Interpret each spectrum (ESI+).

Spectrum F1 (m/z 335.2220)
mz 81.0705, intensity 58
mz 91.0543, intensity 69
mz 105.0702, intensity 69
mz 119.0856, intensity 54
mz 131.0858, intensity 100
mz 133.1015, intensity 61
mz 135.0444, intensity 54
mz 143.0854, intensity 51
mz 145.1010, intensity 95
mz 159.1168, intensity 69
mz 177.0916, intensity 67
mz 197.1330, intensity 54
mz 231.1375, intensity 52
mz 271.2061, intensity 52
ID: The ion is C20H31O4+. Confidence 1.00. RT = 6.7 min.
Peaks:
- 81.0705 C6H9+
- 91.0543 C7H7+
- 105.0702 C8H9+
- 119.0856 C9H11+
- 131.0858 C10H11+
- 133.1015 C10H13+
- 135.0444 C8H7O2+
- 143.0854 C11H11+
- 145.1010 C11H13+
- 159.1168 C12H15+
- 177.0916 C11H13O2+
- 231.1375 C15H19O2+
- 271.2061 C19H27O+ loss of CH2O2 + H2O

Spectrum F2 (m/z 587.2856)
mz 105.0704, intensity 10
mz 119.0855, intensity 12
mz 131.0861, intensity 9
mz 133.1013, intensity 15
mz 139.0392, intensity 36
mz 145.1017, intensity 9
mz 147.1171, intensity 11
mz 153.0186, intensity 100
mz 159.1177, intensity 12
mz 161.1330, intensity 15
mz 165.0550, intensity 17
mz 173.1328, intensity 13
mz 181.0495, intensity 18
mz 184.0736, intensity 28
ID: The ion is C32H43O10+. Confidence 0.92. RT = 6.9 min.
Peaks:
- 105.0704 C8H9+
- 119.0855 C9H11+
- 131.0861 C10H11+
- 133.1013 C10H13+
- 139.0392 C7H7O3+
- 145.1017 C11H13+
- 147.1171 C11H15+
- 153.0186 C7H5O4+
- 159.1177 C12H15+
- 161.1330 C12H17+
- 165.0550 C9H9O3+
- 173.1328 C13H17+
- 181.0495 C9H9O4+
- 184.0736 C9H12O4+•

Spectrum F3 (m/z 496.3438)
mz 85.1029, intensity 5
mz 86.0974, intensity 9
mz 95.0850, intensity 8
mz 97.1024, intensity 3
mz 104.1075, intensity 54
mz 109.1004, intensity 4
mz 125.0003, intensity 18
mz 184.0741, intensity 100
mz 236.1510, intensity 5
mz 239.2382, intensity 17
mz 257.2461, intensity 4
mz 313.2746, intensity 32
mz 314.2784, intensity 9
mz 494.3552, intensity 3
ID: The ion is C24H51NO7P+. Class: Glycerophospholipids. Confidence 0.99. RT = 7.1 min.
Peaks:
- 86.0974 C5H12N+
- 95.0850 C7H11+
- 104.1075 C5H14NO+
- 125.0003 C2H6O4P+
- 184.0741 C5H15NO4P+
- 239.2382 C16H31O+
- 313.2746 C19H37O3+

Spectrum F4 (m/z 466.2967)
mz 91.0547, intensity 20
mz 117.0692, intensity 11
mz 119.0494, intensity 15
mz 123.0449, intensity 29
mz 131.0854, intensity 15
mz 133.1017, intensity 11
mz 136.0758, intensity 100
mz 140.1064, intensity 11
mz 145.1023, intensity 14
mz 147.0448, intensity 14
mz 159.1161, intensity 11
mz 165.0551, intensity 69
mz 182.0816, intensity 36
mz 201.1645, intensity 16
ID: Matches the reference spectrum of FA 20:5 amide of tyrosine: C29H39NO4, ion [M+H]+. Double-bond position and branching are not determined. Belongs to N-acyl amide. RT = 7.2 min.
Peaks:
- 91.0547 C7H7+
- 117.0692 C9H9+
- 119.0494 C8H7O+
- 123.0449 C7H7O2+
- 131.0854 C10H11+
- 133.1017 C10H13+
- 136.0758 C8H10NO+
- 145.1023 C11H13+
- 147.0448 C9H7O2+
- 165.0551 C9H9O3+
- 182.0816 C9H12NO3+
- 201.1645 C15H21+

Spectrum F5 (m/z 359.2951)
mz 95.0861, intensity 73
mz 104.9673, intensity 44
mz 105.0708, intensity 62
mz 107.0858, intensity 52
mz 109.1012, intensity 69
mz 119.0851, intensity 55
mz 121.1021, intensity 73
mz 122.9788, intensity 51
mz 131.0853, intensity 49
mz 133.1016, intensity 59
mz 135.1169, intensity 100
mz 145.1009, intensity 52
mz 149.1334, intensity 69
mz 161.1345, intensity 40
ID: The ion is C24H39O2+. Class: Steroids and steroid derivatives. Confidence 1.00. RT = 7.3 min.
Peaks:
- 95.0861 C7H11+
- 105.0708 C8H9+
- 107.0858 C8H11+
- 109.1012 C8H13+
- 119.0851 C9H11+
- 121.1021 C9H13+
- 131.0853 C10H11+
- 133.1016 C10H13+
- 135.1169 C10H15+
- 145.1009 C11H13+
- 149.1334 C11H17+

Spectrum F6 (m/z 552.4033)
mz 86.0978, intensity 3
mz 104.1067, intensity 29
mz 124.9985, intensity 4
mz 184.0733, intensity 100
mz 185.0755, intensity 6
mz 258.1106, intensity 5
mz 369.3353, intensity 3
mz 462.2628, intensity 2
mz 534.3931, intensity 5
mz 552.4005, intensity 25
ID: LPC 20:0, C28H58NO7P, [M+H]+; lysophosphatidylcholine by its class-specific fragments. Branching and the place of the chain on the backbone are not determined. RT = 7.4 min.
Peaks:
- 104.1067 C5H14NO+
- 184.0733 C5H15NO4P+
- 258.1106 C8H21NO6P+
- 534.3931 C28H57NO6P+ loss of H2O
- 552.4005 precursor

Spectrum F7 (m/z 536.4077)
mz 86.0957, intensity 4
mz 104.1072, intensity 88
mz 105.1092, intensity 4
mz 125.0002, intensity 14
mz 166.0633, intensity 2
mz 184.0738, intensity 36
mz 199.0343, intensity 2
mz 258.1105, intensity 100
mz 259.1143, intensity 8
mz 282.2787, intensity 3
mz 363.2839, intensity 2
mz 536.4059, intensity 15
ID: The ion is C28H59NO6P+. Class: Glycerophospholipids. Confidence 0.92. RT = 7.5 min.
Peaks:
- 104.1072 C5H14NO+
- 125.0002 C2H6O4P+
- 184.0738 C5H15NO4P+
- 258.1105 C8H21NO6P+
- 536.4059 precursor

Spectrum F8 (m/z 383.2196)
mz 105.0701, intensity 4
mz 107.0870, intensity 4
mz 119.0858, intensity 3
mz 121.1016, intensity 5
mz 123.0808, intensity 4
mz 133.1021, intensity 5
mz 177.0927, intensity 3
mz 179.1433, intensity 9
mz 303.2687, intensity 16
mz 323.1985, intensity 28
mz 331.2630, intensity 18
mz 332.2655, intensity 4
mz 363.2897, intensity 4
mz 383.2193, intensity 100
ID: Ion C22H32NaO4+, likely [M+Na]+ of C22H32O4; structure open. Confidence 0.93. RT = 7.5 min.
Peaks:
- 105.0701 C8H9+
- 119.0858 C9H11+
- 121.1016 C9H13+
- 123.0808 C8H11O+
- 133.1021 C10H13+
- 179.1433 C12H19O+
- 323.1985 C20H28NaO2+ loss of C2H4O2
- 383.2193 precursor

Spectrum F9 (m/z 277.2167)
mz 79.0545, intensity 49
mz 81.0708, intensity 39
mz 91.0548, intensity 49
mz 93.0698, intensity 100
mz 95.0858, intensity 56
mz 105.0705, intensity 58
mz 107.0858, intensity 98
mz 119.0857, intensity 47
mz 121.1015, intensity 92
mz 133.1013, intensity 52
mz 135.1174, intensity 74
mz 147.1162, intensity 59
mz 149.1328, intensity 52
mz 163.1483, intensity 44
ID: The ion is C18H29O2+. Confidence 1.00. RT = 7.5 min.
Peaks:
- 79.0545 C6H7+
- 81.0708 C6H9+
- 91.0548 C7H7+
- 93.0698 C7H9+
- 95.0858 C7H11+
- 105.0705 C8H9+
- 107.0858 C8H11+
- 119.0857 C9H11+
- 121.1015 C9H13+
- 133.1013 C10H13+
- 135.1174 C10H15+
- 147.1162 C11H15+
- 149.1328 C11H17+
- 163.1483 C12H19+

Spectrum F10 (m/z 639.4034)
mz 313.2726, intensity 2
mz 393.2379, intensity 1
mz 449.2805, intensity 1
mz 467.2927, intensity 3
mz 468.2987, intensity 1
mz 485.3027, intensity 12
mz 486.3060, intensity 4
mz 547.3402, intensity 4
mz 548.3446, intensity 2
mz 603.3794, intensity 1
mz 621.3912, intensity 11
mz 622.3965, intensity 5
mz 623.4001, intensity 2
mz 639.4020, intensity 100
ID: Ion C40H56NaO5+, likely [M+Na]+ of C40H56O5; structure open. Class: Prenol lipids. Confidence 0.99. RT = 7.6 min.
Possible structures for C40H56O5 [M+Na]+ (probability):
- 0.29 Fucoxanthinol, CC(C=C=C1C(C)(C)CC(O)CC1(C)O)=CC=CC(C)=CC=CC=C(C)C=CC=C(C)C(=O)CC12OC1(C)CC(O)CC2(C)C
- 0.03 Allenicmytiloxanthin, CC(C=C=C1C(C)(C)CC(O)CC1(C)O)=CC=CC(C)=CC=CC=C(C)C=CC=C(C)C(O)=CC(=O)C1(C)CC(O)CC1(C)C
- 0.68 other
Peaks:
- 313.2726 C19H37O3+
- 449.2805 C31H38NaO+
- 485.3027 C31H42NaO3+
- 621.3912 C40H54NaO4+ loss of H2O
- 639.4020 precursor

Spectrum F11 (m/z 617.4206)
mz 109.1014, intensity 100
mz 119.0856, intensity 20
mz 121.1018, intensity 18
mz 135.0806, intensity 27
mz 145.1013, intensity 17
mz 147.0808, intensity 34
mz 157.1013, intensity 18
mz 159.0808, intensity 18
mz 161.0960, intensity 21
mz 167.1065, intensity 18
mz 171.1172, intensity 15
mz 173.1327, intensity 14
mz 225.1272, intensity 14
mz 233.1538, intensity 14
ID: The ion is C40H57O5+. Class: Prenol lipids. Confidence 0.99. RT = 7.6 min.
Peaks:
- 109.1014 C8H13+
- 119.0856 C9H11+
- 121.1018 C9H13+
- 135.0806 C9H11O+
- 145.1013 C11H13+
- 147.0808 C10H11O+
- 157.1013 C12H13+
- 159.0808 C11H11O+
- 161.0960 C11H13O+
- 167.1065 C10H15O2+
- 171.1172 C13H15+
- 173.1327 C13H17+
- 225.1272 C16H17O+
- 233.1538 C15H21O2+

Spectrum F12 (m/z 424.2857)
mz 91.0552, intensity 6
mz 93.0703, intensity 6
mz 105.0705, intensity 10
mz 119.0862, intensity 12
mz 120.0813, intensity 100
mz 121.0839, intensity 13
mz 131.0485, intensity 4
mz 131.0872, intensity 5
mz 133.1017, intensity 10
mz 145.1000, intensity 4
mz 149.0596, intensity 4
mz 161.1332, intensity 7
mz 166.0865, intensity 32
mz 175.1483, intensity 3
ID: Ion C27H38NO3+, likely [M+H]+ of C27H37NO3; structure open. Class: Carboxylic acids and derivatives. Confidence 0.95. RT = 7.6 min.
Peaks:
- 91.0552 C7H7+
- 93.0703 C7H9+
- 105.0705 C8H9+
- 119.0862 C9H11+
- 120.0813 C8H10N+
- 131.0485 C9H7O+
- 133.1017 C10H13+
- 149.0596 C9H9O2+
- 161.1332 C12H17+
- 166.0865 C9H12NO2+

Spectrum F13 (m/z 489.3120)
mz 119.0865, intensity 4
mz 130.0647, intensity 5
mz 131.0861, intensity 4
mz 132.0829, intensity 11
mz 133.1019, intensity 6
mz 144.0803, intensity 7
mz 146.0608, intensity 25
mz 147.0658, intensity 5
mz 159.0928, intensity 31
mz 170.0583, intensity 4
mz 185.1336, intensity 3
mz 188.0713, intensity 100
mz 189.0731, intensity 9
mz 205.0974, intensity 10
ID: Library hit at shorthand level: FA 20:5 amide of tryptophan | C31H40N2O3 | [M+H]+. Class: N-acyl amide. RT = 7.7 min.
Peaks:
- 119.0865 C9H11+
- 130.0647 C9H8N+
- 131.0861 C10H11+
- 133.1019 C10H13+
- 144.0803 C10H10N+
- 146.0608 C9H8NO+
- 159.0928 C10H11N2+
- 185.1336 C14H17+
- 188.0713 C11H10NO2+
- 205.0974 C11H13N2O2+

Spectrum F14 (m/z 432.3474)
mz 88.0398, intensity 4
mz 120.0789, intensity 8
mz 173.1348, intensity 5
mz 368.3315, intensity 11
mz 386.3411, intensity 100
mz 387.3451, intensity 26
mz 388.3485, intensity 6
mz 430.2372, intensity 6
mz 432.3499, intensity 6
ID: Ion C27H46NO3+, likely [M+H]+ of C27H45NO3; structure open. Confidence 0.97. RT = 7.8 min.
Peaks:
- 88.0398 C3H6NO2+
- 368.3315 C26H42N+ loss of CH2O2 + H2O
- 386.3411 C26H44NO+ loss of CH2O2
- 432.3499 precursor

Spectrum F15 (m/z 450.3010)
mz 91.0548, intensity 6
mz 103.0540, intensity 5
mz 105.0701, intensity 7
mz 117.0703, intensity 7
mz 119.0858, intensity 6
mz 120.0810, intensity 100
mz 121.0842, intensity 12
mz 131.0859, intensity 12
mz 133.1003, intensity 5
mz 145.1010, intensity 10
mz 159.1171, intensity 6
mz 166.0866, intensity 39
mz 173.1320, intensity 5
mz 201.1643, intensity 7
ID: C29H39NO3, seen as [M+H]+: FA 20:5 amide of phenylalanine. Compound class: N-acyl amide. RT = 7.9 min.
Peaks:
- 91.0548 C7H7+
- 103.0540 C8H7+
- 105.0701 C8H9+
- 117.0703 C9H9+
- 119.0858 C9H11+
- 120.0810 C8H10N+
- 131.0859 C10H11+
- 145.1010 C11H13+
- 159.1171 C12H15+
- 166.0866 C9H12NO2+
- 173.1320 C13H17+
- 201.1643 C15H21+

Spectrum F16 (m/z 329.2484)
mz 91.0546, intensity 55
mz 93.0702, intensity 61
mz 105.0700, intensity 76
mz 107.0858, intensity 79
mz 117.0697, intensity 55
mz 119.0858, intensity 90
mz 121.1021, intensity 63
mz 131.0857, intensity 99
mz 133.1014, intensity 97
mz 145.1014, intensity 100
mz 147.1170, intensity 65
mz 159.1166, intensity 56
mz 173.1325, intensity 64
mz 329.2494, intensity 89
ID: The ion is C22H33O2+. Class: Fatty Acyls. Confidence 1.00. RT = 8.2 min.
Peaks:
- 91.0546 C7H7+
- 93.0702 C7H9+
- 105.0700 C8H9+
- 107.0858 C8H11+
- 117.0697 C9H9+
- 119.0858 C9H11+
- 121.1021 C9H13+
- 131.0857 C10H11+
- 133.1014 C10H13+
- 145.1014 C11H13+
- 147.1170 C11H15+
- 159.1166 C12H15+
- 173.1325 C13H17+
- 329.2494 precursor

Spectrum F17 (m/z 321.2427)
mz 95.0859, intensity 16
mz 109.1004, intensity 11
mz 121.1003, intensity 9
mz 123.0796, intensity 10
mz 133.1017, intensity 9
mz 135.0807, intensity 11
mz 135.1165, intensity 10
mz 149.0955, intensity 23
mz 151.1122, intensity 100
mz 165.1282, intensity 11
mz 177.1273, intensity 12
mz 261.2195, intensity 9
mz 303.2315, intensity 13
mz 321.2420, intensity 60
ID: The ion is C20H33O3+. Confidence 1.00. RT = 8.2 min.
Possible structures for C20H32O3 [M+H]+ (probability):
- 0.44 12,15-Epoxy-13,14-dimethyloctadeca-12,14,16-trienoic acid, CC=Cc1oc(CCCCCCCCCCC(=O)O)c(C)c1C
- 0.07 6-Oxocativic acid, CC1=CC(=O)C2C(C)(C)CCCC2(C)C1CCC(C)CC(=O)O
- 0.49 other
Peaks:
- 95.0859 C7H11+
- 109.1004 C8H13+
- 133.1017 C10H13+
- 135.0807 C9H11O+
- 135.1165 C10H15+
- 149.0955 C10H13O+
- 151.1122 C10H15O+
- 165.1282 C11H17O+
- 177.1273 C12H17O+
- 303.2315 C20H31O2+ loss of H2O
- 321.2420 precursor

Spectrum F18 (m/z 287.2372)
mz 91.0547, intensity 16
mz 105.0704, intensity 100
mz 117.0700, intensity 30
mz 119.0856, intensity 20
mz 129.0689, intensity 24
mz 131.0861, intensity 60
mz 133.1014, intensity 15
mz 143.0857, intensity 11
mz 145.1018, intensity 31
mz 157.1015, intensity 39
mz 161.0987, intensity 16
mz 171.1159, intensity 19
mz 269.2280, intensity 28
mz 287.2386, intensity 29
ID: The ion is C20H31O+. Confidence 1.00. RT = 8.2 min.
Peaks:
- 91.0547 C7H7+
- 105.0704 C8H9+
- 117.0700 C9H9+
- 119.0856 C9H11+
- 131.0861 C10H11+
- 133.1014 C10H13+
- 143.0857 C11H11+
- 145.1018 C11H13+
- 157.1015 C12H13+
- 269.2280 C20H29+ loss of H2O
- 287.2386 precursor

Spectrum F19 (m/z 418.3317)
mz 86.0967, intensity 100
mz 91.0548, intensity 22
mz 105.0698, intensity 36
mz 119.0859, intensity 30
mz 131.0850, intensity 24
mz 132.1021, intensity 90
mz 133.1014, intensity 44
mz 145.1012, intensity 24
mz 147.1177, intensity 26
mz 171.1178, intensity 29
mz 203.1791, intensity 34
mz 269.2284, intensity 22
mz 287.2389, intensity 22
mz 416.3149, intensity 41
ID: Ion C26H44NO3+, likely [M+H]+ of C26H43NO3; structure open. Class: Carboxylic acids and derivatives. Confidence 0.94. RT = 8.3 min.
Peaks:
- 86.0967 C5H12N+
- 91.0548 C7H7+
- 105.0698 C8H9+
- 119.0859 C9H11+
- 131.0850 C10H11+
- 132.1021 C6H14NO2+
- 133.1014 C10H13+
- 145.1012 C11H13+
- 147.1177 C11H15+
- 171.1178 C13H15+
- 203.1791 C15H23+
- 287.2389 C20H31O+

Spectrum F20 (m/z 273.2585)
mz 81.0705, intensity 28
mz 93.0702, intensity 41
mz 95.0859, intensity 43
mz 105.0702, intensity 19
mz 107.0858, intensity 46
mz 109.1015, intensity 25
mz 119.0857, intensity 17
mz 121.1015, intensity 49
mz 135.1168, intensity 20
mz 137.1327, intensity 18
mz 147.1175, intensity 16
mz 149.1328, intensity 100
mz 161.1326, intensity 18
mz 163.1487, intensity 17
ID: The ion is C20H33+. Confidence 1.00. RT = 8.3 min.
Peaks:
- 81.0705 C6H9+
- 93.0702 C7H9+
- 95.0859 C7H11+
- 105.0702 C8H9+
- 107.0858 C8H11+
- 109.1015 C8H13+
- 119.0857 C9H11+
- 121.1015 C9H13+
- 135.1168 C10H15+
- 137.1327 C10H17+
- 147.1175 C11H15+
- 149.1328 C11H17+
- 161.1326 C12H17+
- 163.1487 C12H19+

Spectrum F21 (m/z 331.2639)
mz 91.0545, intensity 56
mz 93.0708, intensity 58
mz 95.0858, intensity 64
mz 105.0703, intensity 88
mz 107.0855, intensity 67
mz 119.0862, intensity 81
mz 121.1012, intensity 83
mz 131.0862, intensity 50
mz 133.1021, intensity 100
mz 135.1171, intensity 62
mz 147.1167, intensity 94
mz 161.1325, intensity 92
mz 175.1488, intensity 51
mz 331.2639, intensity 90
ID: Ion C22H35O2+, likely [M+H]+ of C22H34O2; structure open. Confidence 0.71. RT = 8.4 min.
Peaks:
- 91.0545 C7H7+
- 93.0708 C7H9+
- 95.0858 C7H11+
- 105.0703 C8H9+
- 107.0855 C8H11+
- 119.0862 C9H11+
- 121.1012 C9H13+
- 131.0862 C10H11+
- 133.1021 C10H13+
- 135.1171 C10H15+
- 147.1167 C11H15+
- 161.1325 C12H17+
- 175.1488 C13H19+
- 331.2639 precursor

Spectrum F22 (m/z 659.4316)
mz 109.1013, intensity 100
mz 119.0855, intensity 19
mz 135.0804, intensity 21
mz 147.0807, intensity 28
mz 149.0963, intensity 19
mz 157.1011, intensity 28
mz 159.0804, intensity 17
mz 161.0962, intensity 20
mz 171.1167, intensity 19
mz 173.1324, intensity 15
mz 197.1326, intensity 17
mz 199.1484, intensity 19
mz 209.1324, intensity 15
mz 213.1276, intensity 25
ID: [M+H]+, C42H58O6, CC(=O)OC1CC(C)(C)C(=C=CC(C)=CC=CC(C)=CC=CC=C(C)C=CC=C(C)C(=O)CC23OC2(C)CC(O)CC3(C)C)C(C)(O)C1, Fucoxanthin [level 2]. Compound class: Prenol lipids. RT = 8.7 min.
Peaks:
- 109.1013 C8H13+
- 119.0855 C9H11+
- 135.0804 C9H11O+
- 147.0807 C10H11O+
- 149.0963 C10H13O+
- 157.1011 C12H13+
- 159.0804 C11H11O+
- 161.0962 C11H13O+
- 171.1167 C13H15+
- 173.1324 C13H17+
- 197.1326 C15H17+
- 199.1484 C15H19+
- 209.1324 C16H17+
- 213.1276 C15H17O+

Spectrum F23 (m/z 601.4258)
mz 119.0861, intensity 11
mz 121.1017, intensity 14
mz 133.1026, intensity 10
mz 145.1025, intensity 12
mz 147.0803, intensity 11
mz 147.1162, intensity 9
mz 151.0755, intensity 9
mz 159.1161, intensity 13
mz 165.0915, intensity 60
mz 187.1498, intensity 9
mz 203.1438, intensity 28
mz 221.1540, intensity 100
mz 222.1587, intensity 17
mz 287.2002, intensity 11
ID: The ion is C40H57O4+. Class: Prenol lipids. Confidence 1.00. RT = 9.2 min.
Peaks:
- 119.0861 C9H11+
- 121.1017 C9H13+
- 147.0803 C10H11O+
- 147.1162 C11H15+
- 151.0755 C9H11O2+
- 165.0915 C10H13O2+
- 203.1438 C14H19O+
- 221.1540 C14H21O2+
- 287.2002 C19H27O2+

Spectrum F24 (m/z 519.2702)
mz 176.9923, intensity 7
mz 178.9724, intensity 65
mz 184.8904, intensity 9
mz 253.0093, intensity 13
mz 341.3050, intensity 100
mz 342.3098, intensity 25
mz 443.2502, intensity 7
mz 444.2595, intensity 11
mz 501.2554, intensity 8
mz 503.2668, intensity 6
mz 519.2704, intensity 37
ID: Ion C23H45NaO9P+, likely [M+Na]+ of C23H45O9P; structure open. Class: Glycerophospholipids. Confidence 0.92. RT = 9.2 min.
Possible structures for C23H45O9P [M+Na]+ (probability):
- 0.19 CCCCCCCCCCCCCCCCCC(=O)OCC(O)COP(=O)(O)OCC(=O)O (in silico)
- 0.81 other
Peaks:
- 176.9923 C3H7NaO5P+
- 178.9724 C2H5NaO6P+
- 253.0093 C5H11NaO8P+
- 341.3050 C21H41O3+
- 519.2704 precursor

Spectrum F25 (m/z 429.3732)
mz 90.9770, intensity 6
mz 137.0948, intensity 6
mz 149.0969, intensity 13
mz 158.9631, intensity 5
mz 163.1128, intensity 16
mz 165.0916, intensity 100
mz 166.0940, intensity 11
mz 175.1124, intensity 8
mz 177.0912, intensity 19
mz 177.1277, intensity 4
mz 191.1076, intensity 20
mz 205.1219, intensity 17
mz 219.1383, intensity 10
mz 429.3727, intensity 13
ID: The ion is C29H49O2+. Class: Prenol lipids. Confidence 0.98. RT = 10.5 min.
Possible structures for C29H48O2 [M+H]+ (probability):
- 0.26 Cc1c(C)c2c(c(C)c1O)CCC(C)(C=CCC(C)CCCC(C)CCCC(C)C)O2
- 0.74 other
Peaks:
- 149.0969 C10H13O+
- 163.1128 C11H15O+
- 165.0916 C10H13O2+
- 175.1124 C12H15O+
- 177.0912 C11H13O2+
- 191.1076 C12H15O2+
- 205.1219 C13H17O2+
- 219.1383 C14H19O2+
- 429.3727 precursor

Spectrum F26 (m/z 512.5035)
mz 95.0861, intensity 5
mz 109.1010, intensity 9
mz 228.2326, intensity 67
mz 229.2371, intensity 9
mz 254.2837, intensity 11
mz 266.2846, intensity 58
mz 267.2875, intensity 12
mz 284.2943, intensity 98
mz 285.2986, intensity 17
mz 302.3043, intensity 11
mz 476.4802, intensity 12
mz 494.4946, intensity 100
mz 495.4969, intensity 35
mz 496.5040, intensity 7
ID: [M+H]+ of C32H65NO3. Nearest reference: Cer 32:0;O2; the fit is partial. Compound class: ceramide. RT = 10.8 min.
Peaks:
- 95.0861 C7H11+
- 109.1010 C8H13+
- 228.2326 C14H30NO+
- 254.2837 C17H36N+
- 266.2846 C18H36N+
- 284.2943 C18H38NO+
- 302.3043 C18H40NO2+
- 494.4946 C32H64NO2+ loss of H2O

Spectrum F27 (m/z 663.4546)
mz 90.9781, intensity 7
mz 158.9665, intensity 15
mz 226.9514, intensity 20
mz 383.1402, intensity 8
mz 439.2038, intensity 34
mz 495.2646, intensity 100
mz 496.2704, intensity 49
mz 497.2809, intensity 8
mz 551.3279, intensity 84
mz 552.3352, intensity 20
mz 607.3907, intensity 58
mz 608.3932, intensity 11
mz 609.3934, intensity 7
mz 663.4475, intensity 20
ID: C42H63O4P, seen as [M+H]+. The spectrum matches Tris(2,4-di-tert-butylphenyl)phosphate, CC(C)(C)c1ccc(OP(=O)(Oc2ccc(C(C)(C)C)cc2C(C)(C)C)Oc2ccc(C(C)(C)C)cc2C(C)(C)C)c(C(C)(C)C)c1 (MSI level 2). (Organic phosphoric acids and derivatives). RT = 11.7 min.
Peaks:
- 383.1402 C22H24O4P+
- 439.2038 C26H32O4P+
- 495.2646 C30H40O4P+
- 551.3279 C34H48O4P+
- 552.3352 C34H49O4P+•
- 607.3907 C38H56O4P+ loss of C4H8
- 663.4475 precursor

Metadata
Organism or sample type: Kyphosus
Instrument: maXis
Method: polar C18, ESI positive, DDA, maXis HD
Extract: 50% MeOH/H2O
Material: gut digesta
Gut section: midgut 2
Title: Fishgut Samples from Kona June 2019
